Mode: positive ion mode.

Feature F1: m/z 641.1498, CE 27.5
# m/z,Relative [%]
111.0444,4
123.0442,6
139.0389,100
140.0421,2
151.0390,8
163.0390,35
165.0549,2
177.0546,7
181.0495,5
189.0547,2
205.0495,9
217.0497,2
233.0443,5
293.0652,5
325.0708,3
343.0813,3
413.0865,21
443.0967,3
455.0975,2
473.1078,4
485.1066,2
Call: Ion formula C31H29O15+; adduct and structure open.
Peaks: 111.0444: C6H7O2+; 123.0442: C7H7O2+; 139.0389: C7H7O3+; 151.0390: C8H7O3+; 163.0390: C9H7O3+; 177.0546: C10H9O3+; 181.0495: C9H9O4+; 205.0495: C11H9O4+; 233.0443: C12H9O5+; 293.0652: C14H13O7+; 413.0865: C21H17O9+; 473.1078: C23H21O11+

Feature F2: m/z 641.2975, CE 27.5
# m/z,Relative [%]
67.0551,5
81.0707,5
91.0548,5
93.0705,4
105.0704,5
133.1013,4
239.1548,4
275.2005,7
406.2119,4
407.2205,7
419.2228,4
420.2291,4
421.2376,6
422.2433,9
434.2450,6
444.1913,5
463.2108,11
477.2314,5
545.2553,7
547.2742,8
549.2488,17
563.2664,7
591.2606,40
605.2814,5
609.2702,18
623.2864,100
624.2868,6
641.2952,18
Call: C36H41N4O7+; most likely C36H40N4O7 as [M+H]+. No structure assigned. Class: Tetrapyrroles and derivatives.
Peaks: 67.0551: C5H7+; 81.0707: C6H9+; 91.0548: C7H7+; 93.0705: C7H9+; 105.0704: C8H9+; 275.2005: C18H27O2+; 422.2433: C25H32N3O3+; 434.2450: C26H32N3O3+; 444.1913: C26H26N3O4+; 463.2108: C28H31O6+; 477.2314: C35H29N2+; 549.2488: C33H33N4O4+; 563.2664: C34H35N4O4+; 591.2606: C35H35N4O5+; 609.2702: C35H37N4O6+; 623.2864: C36H39N4O6+; 641.2952: C36H41N4O7+ precursor

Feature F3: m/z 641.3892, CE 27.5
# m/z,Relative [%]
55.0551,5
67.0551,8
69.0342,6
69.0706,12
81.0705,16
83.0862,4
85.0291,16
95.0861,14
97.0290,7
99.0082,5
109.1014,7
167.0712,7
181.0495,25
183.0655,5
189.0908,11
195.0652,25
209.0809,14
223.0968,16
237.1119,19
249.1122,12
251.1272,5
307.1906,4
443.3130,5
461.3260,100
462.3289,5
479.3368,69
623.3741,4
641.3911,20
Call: Ion formula C34H57O11+; adduct and structure open.
Peaks: 55.0551: C4H7+; 67.0551: C5H7+; 69.0342: C4H5O+; 69.0706: C5H9+; 81.0705: C6H9+; 83.0862: C6H11+; 85.0291: C4H5O2+; 95.0861: C7H11+; 97.0290: C5H5O2+; 99.0082: C4H3O3+; 109.1014: C8H13+; 167.0712: C9H11O3+; 181.0495: C9H9O4+; 183.0655: C9H11O4+; 189.0908: C12H13O2+; 195.0652: C10H11O4+; 209.0809: C11H13O4+; 223.0968: C12H15O4+; 237.1119: C13H17O4+; 249.1122: C14H17O4+; 251.1272: C14H19O4+; 307.1906: C18H27O4+; 461.3260: C28H45O5+; 479.3368: C28H47O6+; 641.3911: C34H57O11+ precursor

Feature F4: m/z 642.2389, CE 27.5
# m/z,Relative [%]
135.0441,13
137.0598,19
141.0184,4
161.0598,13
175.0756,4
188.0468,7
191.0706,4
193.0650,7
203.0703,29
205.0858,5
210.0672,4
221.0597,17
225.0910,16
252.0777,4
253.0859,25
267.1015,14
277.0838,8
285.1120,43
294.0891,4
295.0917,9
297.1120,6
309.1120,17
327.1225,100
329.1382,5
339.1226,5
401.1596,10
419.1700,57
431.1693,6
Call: C29H40NO15+; most likely C29H36O15 as [M+NH4]+. No structure assigned.
Peaks: 135.0441: C8H7O2+; 137.0598: C8H9O2+; 141.0184: C6H5O4+; 161.0598: C10H9O2+; 175.0756: C11H11O2+; 193.0650: C14H9O+; 203.0703: C12H11O3+; 205.0858: C12H13O3+; 221.0597: C15H9O2+; 225.0910: C15H13O2+; 253.0859: C16H13O3+; 267.1015: C17H15O3+; 285.1120: C17H17O4+; 297.1120: C18H17O4+; 309.1120: C19H17O4+; 327.1225: C19H19O5+; 329.1382: C19H21O5+; 339.1226: C20H19O5+; 401.1596: C22H25O7+; 419.1700: C22H27O8+; 431.1693: C23H27O8+

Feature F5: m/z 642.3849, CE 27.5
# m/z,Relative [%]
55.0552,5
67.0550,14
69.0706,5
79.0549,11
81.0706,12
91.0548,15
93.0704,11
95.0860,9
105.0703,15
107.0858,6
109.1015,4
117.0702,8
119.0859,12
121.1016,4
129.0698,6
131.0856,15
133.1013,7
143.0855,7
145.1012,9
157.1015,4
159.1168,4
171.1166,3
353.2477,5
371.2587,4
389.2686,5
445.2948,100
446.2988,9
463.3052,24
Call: C33H56NO11+; most likely C33H52O11 as [M+NH4]+. No structure assigned.
Peaks: 55.0552: C4H7+; 67.0550: C5H7+; 69.0706: C5H9+; 79.0549: C6H7+; 81.0706: C6H9+; 91.0548: C7H7+; 93.0704: C7H9+; 95.0860: C7H11+; 105.0703: C8H9+; 107.0858: C8H11+; 117.0702: C9H9+; 119.0859: C9H11+; 121.1016: C9H13+; 129.0698: C10H9+; 131.0856: C10H11+; 133.1013: C10H13+; 143.0855: C11H11+; 145.1012: C11H13+; 353.2477: C24H33O2+; 371.2587: C24H35O3+; 389.2686: C24H37O4+; 445.2948: C27H41O5+; 463.3052: C27H43O6+

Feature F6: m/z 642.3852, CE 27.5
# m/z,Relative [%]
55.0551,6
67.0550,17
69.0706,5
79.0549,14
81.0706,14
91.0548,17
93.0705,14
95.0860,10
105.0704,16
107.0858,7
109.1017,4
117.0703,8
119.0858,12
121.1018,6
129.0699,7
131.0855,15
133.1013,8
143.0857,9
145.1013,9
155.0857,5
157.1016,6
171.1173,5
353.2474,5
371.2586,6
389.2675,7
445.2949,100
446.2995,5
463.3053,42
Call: C33H56NO11+; most likely C33H52O11 as [M+NH4]+. No structure assigned.
Peaks: 55.0551: C4H7+; 67.0550: C5H7+; 69.0706: C5H9+; 79.0549: C6H7+; 81.0706: C6H9+; 91.0548: C7H7+; 93.0705: C7H9+; 95.0860: C7H11+; 105.0704: C8H9+; 107.0858: C8H11+; 109.1017: C8H13+; 117.0703: C9H9+; 119.0858: C9H11+; 121.1018: C9H13+; 129.0699: C10H9+; 131.0855: C10H11+; 133.1013: C10H13+; 143.0857: C11H11+; 145.1013: C11H13+; 155.0857: C12H11+; 157.1016: C12H13+; 171.1173: C13H15+; 353.2474: C24H33O2+; 371.2586: C24H35O3+; 389.2675: C24H37O4+; 445.2949: C27H41O5+; 463.3053: C27H43O6+

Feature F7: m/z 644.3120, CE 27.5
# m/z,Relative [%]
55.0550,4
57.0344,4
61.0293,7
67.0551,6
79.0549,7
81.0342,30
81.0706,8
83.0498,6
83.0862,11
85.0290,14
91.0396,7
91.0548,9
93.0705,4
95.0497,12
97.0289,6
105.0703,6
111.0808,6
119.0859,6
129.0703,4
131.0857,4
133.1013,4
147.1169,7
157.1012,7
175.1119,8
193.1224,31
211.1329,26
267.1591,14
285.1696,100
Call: C27H50NO16+; most likely C27H46O16 as [M+NH4]+. No structure assigned.
Peaks: 55.0550: C4H7+; 57.0344: C3H5O+; 61.0293: C2H5O2+; 67.0551: C5H7+; 79.0549: C6H7+; 81.0342: C5H5O+; 81.0706: C6H9+; 83.0498: C5H7O+; 83.0862: C6H11+; 85.0290: C4H5O2+; 91.0396: C3H7O3+; 91.0548: C7H7+; 93.0705: C7H9+; 95.0497: C6H7O+; 97.0289: C5H5O2+; 105.0703: C8H9+; 111.0808: C7H11O+; 119.0859: C9H11+; 129.0703: C10H9+; 131.0857: C10H11+; 133.1013: C10H13+; 147.1169: C11H15+; 157.1012: C12H13+; 175.1119: C12H15O+; 193.1224: C12H17O2+; 211.1329: C12H19O3+; 267.1591: C15H23O4+; 285.1696: C15H25O5+

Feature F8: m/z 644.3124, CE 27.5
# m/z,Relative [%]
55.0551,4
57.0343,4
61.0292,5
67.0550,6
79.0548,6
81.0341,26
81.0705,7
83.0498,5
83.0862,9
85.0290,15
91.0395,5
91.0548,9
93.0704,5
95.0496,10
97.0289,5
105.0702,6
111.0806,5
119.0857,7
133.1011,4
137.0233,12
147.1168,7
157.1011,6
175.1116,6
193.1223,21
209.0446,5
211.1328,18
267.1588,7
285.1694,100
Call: C27H50NO16+; most likely C27H46O16 as [M+NH4]+. No structure assigned.
Peaks: 57.0343: C3H5O+; 61.0292: C2H5O2+; 67.0550: C5H7+; 79.0548: C6H7+; 81.0341: C5H5O+; 81.0705: C6H9+; 83.0498: C5H7O+; 83.0862: C6H11+; 85.0290: C4H5O2+; 91.0395: C3H7O3+; 91.0548: C7H7+; 93.0704: C7H9+; 95.0496: C6H7O+; 97.0289: C5H5O2+; 105.0702: C8H9+; 111.0806: C7H11O+; 119.0857: C9H11+; 133.1011: C10H13+; 137.0233: C7H5O3+; 147.1168: C11H15+; 157.1011: C12H13+; 175.1116: C12H15O+; 193.1223: C12H17O2+; 209.0446: C10H9O5+; 211.1328: C12H19O3+; 267.1588: C15H23O4+; 285.1694: C15H25O5+

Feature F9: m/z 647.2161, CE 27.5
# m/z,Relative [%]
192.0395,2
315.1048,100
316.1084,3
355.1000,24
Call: C26H40NaO17+; most likely C26H40O17 as [M+Na]+. No structure assigned. Class: Organooxygen compounds.
Peaks: 315.1048: C12H20NaO8+; 355.1000: C14H20NaO9+

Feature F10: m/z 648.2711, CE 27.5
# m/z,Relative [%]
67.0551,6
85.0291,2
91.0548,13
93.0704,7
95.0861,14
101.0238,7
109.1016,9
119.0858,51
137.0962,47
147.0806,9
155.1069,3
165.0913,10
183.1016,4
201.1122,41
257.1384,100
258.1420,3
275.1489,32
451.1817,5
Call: Formula only (level 4): ion C25H46NO18+; adduct uncertain.
Peaks: 67.0551: C5H7+; 91.0548: C7H7+; 93.0704: C7H9+; 95.0861: C7H11+; 101.0238: C4H5O3+; 109.1016: C8H13+; 119.0858: C9H11+; 137.0962: C9H13O+; 147.0806: C10H11O+; 165.0913: C10H13O2+; 201.1122: C10H17O4+; 257.1384: C13H21O5+; 275.1489: C13H23O6+; 451.1817: C19H31O12+

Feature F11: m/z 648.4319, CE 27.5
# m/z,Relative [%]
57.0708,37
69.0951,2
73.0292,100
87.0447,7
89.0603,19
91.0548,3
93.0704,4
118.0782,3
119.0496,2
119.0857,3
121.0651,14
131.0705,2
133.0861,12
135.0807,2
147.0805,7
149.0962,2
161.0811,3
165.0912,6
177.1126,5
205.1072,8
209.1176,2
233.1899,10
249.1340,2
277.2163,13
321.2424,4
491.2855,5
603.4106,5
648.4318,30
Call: C33H62NO11+; most likely C33H58O11 as [M+NH4]+. No structure assigned. Class: Benzene and substituted derivatives.
Peaks: 57.0708: C4H9+; 73.0292: C3H5O2+; 87.0447: C4H7O2+; 89.0603: C4H9O2+; 93.0704: C7H9+; 121.0651: C8H9O+; 133.0861: C6H13O3+; 147.0805: C10H11O+; 165.0912: C10H13O2+; 177.1126: C8H17O4+; 205.1072: C9H17O5+; 233.1899: C16H25O+; 277.2163: C18H29O2+; 321.2424: C20H33O3+; 491.2855: C24H43O10+; 603.4106: C32H59O10+; 648.4318: C33H62NO11+ precursor
Ranked candidates for C33H58O11 [M+NH4]+: 0.16 CC(C)(C)CC(C)(C)c1ccc(OCCOCCOCCOCCOCCOCCOCCOCCOCCOC=O)cc1 (in silico); 0.84 not listed

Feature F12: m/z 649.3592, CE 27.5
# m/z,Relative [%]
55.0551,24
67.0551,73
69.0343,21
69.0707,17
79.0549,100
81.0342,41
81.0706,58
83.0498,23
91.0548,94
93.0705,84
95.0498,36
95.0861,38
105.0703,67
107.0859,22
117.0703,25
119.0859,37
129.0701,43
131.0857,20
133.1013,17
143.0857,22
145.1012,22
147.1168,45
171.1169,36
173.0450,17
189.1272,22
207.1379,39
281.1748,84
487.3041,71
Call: Ion formula C35H53O11+; adduct and structure open.
Peaks: 55.0551: C4H7+; 67.0551: C5H7+; 69.0343: C4H5O+; 69.0707: C5H9+; 79.0549: C6H7+; 81.0342: C5H5O+; 81.0706: C6H9+; 83.0498: C5H7O+; 91.0548: C7H7+; 93.0705: C7H9+; 95.0498: C6H7O+; 95.0861: C7H11+; 105.0703: C8H9+; 107.0859: C8H11+; 117.0703: C9H9+; 119.0859: C9H11+; 129.0701: C10H9+; 131.0857: C10H11+; 133.1013: C10H13+; 143.0857: C11H11+; 145.1012: C11H13+; 147.1168: C11H15+; 171.1169: C13H15+; 173.0450: C7H9O5+; 189.1272: C13H17O+; 207.1379: C13H19O2+; 281.1748: C16H25O4+; 487.3041: C29H43O6+

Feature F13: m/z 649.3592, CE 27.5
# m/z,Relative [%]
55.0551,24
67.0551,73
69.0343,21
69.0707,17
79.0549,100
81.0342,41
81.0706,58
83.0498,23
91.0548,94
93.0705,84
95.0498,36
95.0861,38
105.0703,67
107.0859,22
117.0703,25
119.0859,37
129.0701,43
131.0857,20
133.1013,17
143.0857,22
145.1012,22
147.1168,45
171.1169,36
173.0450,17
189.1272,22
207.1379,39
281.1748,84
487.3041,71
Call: Ion formula C35H53O11+; adduct and structure open.
Peaks: 55.0551: C4H7+; 67.0551: C5H7+; 69.0343: C4H5O+; 69.0707: C5H9+; 79.0549: C6H7+; 81.0342: C5H5O+; 81.0706: C6H9+; 83.0498: C5H7O+; 91.0548: C7H7+; 93.0705: C7H9+; 95.0498: C6H7O+; 95.0861: C7H11+; 105.0703: C8H9+; 107.0859: C8H11+; 117.0703: C9H9+; 119.0859: C9H11+; 129.0701: C10H9+; 131.0857: C10H11+; 133.1013: C10H13+; 143.0857: C11H11+; 145.1012: C11H13+; 147.1168: C11H15+; 171.1169: C13H15+; 173.0450: C7H9O5+; 189.1272: C13H17O+; 207.1379: C13H19O2+; 281.1748: C16H25O4+; 487.3041: C29H43O6+

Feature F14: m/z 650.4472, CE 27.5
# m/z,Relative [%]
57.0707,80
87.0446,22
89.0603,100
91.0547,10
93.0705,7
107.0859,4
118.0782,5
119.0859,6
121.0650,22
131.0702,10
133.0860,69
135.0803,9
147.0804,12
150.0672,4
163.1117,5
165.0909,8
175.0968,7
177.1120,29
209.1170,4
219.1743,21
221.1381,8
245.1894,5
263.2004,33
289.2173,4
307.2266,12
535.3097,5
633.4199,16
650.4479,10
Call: C33H64NO11+; most likely C33H60O11 as [M+NH4]+. No structure assigned.
Peaks: 57.0707: C4H9+; 87.0446: C4H7O2+; 89.0603: C4H9O2+; 91.0547: C7H7+; 93.0705: C7H9+; 107.0859: C8H11+; 119.0859: C9H11+; 121.0650: C8H9O+; 131.0702: C6H11O3+; 133.0860: C6H13O3+; 135.0803: C9H11O+; 147.0804: C10H11O+; 163.1117: C11H15O+; 165.0909: C10H13O2+; 175.0968: C8H15O4+; 177.1120: C8H17O4+; 219.1743: C15H23O+; 221.1381: C10H21O5+; 245.1894: C17H25O+; 263.2004: C17H27O2+; 289.2173: C19H29O2+; 307.2266: C19H31O3+; 633.4199: C33H61O11+; 650.4479: C33H64NO11+ precursor

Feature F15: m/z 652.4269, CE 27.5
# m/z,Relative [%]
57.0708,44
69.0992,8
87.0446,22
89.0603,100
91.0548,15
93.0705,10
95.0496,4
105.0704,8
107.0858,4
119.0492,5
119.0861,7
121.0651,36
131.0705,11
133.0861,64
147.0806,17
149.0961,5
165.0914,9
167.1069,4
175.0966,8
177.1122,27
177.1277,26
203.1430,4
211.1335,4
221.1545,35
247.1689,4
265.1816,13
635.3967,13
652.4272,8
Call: C32H62NO12+; most likely C32H58O12 as [M+NH4]+. No structure assigned. Class: Benzene and substituted derivatives.
Peaks: 57.0708: C4H9+; 87.0446: C4H7O2+; 89.0603: C4H9O2+; 91.0548: C7H7+; 93.0705: C7H9+; 105.0704: C8H9+; 119.0492: C8H7O+; 119.0861: C9H11+; 121.0651: C8H9O+; 131.0705: C6H11O3+; 133.0861: C6H13O3+; 147.0806: C10H11O+; 149.0961: C10H13O+; 165.0914: C10H13O2+; 167.1069: C10H15O2+; 175.0966: C8H15O4+; 177.1122: C8H17O4+; 177.1277: C12H17O+; 203.1430: C14H19O+; 221.1545: C14H21O2+; 652.4272: C32H62NO12+ precursor
Ranked candidates for C32H58O12 [M+NH4]+: 0.22 CC(C)(C)c1ccc(OCCOCCOCCOCCOCCOCCOCCOCCOCCOCCOCCO)cc1 (in silico); 0.78 not listed

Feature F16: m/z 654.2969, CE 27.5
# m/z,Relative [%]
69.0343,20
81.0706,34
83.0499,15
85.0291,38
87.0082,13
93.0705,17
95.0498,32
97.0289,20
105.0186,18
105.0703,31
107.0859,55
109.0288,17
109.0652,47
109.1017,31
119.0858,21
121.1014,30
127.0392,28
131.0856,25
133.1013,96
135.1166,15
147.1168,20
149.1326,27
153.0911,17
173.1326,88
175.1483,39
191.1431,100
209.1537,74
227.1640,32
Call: C28H48NO16+; most likely C28H44O16 as [M+NH4]+. No structure assigned.
Peaks: 69.0343: C4H5O+; 81.0706: C6H9+; 83.0499: C5H7O+; 85.0291: C4H5O2+; 87.0082: C3H3O3+; 93.0705: C7H9+; 95.0498: C6H7O+; 97.0289: C5H5O2+; 105.0186: C3H5O4+; 105.0703: C8H9+; 107.0859: C8H11+; 109.0288: C6H5O2+; 109.0652: C7H9O+; 109.1017: C8H13+; 119.0858: C9H11+; 121.1014: C9H13+; 127.0392: C6H7O3+; 131.0856: C10H11+; 133.1013: C10H13+; 135.1166: C10H15+; 147.1168: C11H15+; 149.1326: C11H17+; 153.0911: C9H13O2+; 173.1326: C13H17+; 175.1483: C13H19+; 191.1431: C13H19O+; 209.1537: C13H21O2+; 227.1640: C13H23O3+

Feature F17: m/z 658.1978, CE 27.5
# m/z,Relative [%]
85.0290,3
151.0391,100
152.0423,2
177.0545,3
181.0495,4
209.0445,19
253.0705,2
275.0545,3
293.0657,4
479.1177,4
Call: C28H36NO17+; most likely C28H32O17 as [M+NH4]+. No structure assigned. Class: Tannins.
Peaks: 151.0391: C8H7O3+; 181.0495: C9H9O4+; 209.0445: C10H9O5+

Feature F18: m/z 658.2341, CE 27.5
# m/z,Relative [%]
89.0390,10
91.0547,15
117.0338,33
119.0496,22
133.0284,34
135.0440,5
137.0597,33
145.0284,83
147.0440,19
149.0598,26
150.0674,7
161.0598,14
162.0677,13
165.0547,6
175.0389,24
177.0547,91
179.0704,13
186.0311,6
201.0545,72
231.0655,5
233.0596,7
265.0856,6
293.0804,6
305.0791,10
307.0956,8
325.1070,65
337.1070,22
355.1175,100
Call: C29H40NO16+; most likely C29H36O16 as [M+NH4]+. No structure assigned. Class: Lignan glycosides.
Peaks: 89.0390: C7H5+; 91.0547: C7H7+; 117.0338: C8H5O+; 119.0496: C8H7O+; 133.0284: C8H5O2+; 135.0440: C8H7O2+; 137.0597: C8H9O2+; 145.0284: C9H5O2+; 147.0440: C9H7O2+; 149.0598: C9H9O2+; 161.0598: C10H9O2+; 162.0677: C10H10O2+•; 165.0547: C9H9O3+; 175.0389: C10H7O3+; 177.0547: C10H9O3+; 179.0704: C10H11O3+; 201.0545: C12H9O3+; 231.0655: C13H11O4+; 233.0596: C16H9O2+; 265.0856: C17H13O3+; 293.0804: C18H13O4+; 325.1070: C19H17O5+; 337.1070: C20H17O5+; 355.1175: C20H19O6+

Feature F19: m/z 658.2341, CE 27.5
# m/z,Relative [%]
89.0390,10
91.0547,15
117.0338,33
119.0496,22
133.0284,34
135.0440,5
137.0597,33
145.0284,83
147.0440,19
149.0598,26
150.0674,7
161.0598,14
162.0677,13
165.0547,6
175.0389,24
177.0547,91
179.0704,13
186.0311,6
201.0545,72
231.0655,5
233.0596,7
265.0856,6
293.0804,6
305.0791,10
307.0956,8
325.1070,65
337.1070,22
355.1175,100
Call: C29H40NO16+; most likely C29H36O16 as [M+NH4]+. No structure assigned. Class: Lignan glycosides.
Peaks: 89.0390: C7H5+; 91.0547: C7H7+; 117.0338: C8H5O+; 119.0496: C8H7O+; 133.0284: C8H5O2+; 135.0440: C8H7O2+; 137.0597: C8H9O2+; 145.0284: C9H5O2+; 147.0440: C9H7O2+; 149.0598: C9H9O2+; 161.0598: C10H9O2+; 162.0677: C10H10O2+•; 165.0547: C9H9O3+; 175.0389: C10H7O3+; 177.0547: C10H9O3+; 179.0704: C10H11O3+; 201.0545: C12H9O3+; 231.0655: C13H11O4+; 233.0596: C16H9O2+; 265.0856: C17H13O3+; 293.0804: C18H13O4+; 325.1070: C19H17O5+; 337.1070: C20H17O5+; 355.1175: C20H19O6+

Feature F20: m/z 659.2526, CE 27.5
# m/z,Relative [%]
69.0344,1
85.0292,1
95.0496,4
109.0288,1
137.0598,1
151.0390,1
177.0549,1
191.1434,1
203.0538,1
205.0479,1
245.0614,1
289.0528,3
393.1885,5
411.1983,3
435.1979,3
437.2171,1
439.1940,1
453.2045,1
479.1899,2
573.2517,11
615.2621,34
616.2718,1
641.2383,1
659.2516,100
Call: C28H44NaO16+; most likely C28H44O16 as [M+Na]+. No structure assigned.
Peaks: 95.0496: C6H7O+; 289.0528: C9H14NaO9+; 393.1885: C19H30NaO7+; 411.1983: C19H32NaO8+; 435.1979: C21H32NaO8+; 479.1899: C22H32NaO10+; 573.2517: C25H42NaO13+; 615.2621: C27H44NaO14+; 659.2516: C28H44NaO16+ precursor

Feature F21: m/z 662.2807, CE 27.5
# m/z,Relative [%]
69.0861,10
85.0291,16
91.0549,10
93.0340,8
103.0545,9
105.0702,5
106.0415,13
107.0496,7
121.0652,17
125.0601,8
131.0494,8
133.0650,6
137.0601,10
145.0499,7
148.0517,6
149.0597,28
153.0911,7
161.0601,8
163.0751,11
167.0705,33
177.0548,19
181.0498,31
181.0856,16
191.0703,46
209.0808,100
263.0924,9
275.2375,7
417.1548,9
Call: C33H44NO13+; most likely C33H40O13 as [M+NH4]+. No structure assigned.
Peaks: 85.0291: C4H5O2+; 91.0549: C7H7+; 93.0340: C6H5O+; 103.0545: C8H7+; 105.0702: C8H9+; 106.0415: C7H6O+•; 107.0496: C7H7O+; 121.0652: C8H9O+; 125.0601: C7H9O2+; 131.0494: C9H7O+; 133.0650: C9H9O+; 137.0601: C8H9O2+; 145.0499: C6H9O4+; 149.0597: C9H9O2+; 153.0911: C9H13O2+; 161.0601: C10H9O2+; 163.0751: C10H11O2+; 167.0705: C9H11O3+; 177.0548: C10H9O3+; 181.0498: C9H9O4+; 181.0856: C10H13O3+; 191.0703: C11H11O3+; 209.0808: C11H13O4+; 263.0924: C14H15O5+; 275.2375: C19H31O+; 417.1548: C22H25O8+

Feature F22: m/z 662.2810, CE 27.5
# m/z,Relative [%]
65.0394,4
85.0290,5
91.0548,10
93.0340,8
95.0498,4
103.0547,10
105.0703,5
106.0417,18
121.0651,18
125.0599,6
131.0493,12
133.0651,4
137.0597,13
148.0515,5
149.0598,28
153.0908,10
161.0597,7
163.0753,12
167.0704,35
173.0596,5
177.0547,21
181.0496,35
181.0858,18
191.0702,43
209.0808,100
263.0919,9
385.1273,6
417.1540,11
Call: C33H44NO13+; most likely C33H40O13 as [M+NH4]+. No structure assigned.
Peaks: 65.0394: C5H5+; 85.0290: C4H5O2+; 91.0548: C7H7+; 93.0340: C6H5O+; 95.0498: C6H7O+; 103.0547: C8H7+; 105.0703: C8H9+; 106.0417: C7H6O+•; 121.0651: C8H9O+; 125.0599: C7H9O2+; 131.0493: C9H7O+; 133.0651: C9H9O+; 137.0597: C8H9O2+; 149.0598: C9H9O2+; 153.0908: C9H13O2+; 161.0597: C10H9O2+; 163.0753: C10H11O2+; 167.0704: C9H11O3+; 173.0596: C11H9O2+; 177.0547: C10H9O3+; 181.0496: C9H9O4+; 181.0858: C10H13O3+; 191.0702: C11H11O3+; 209.0808: C11H13O4+; 263.0919: C14H15O5+; 385.1273: C21H21O7+; 417.1540: C22H25O8+

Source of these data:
Study organism: Ardisia japonica
MS platform: Q Exactive
Study: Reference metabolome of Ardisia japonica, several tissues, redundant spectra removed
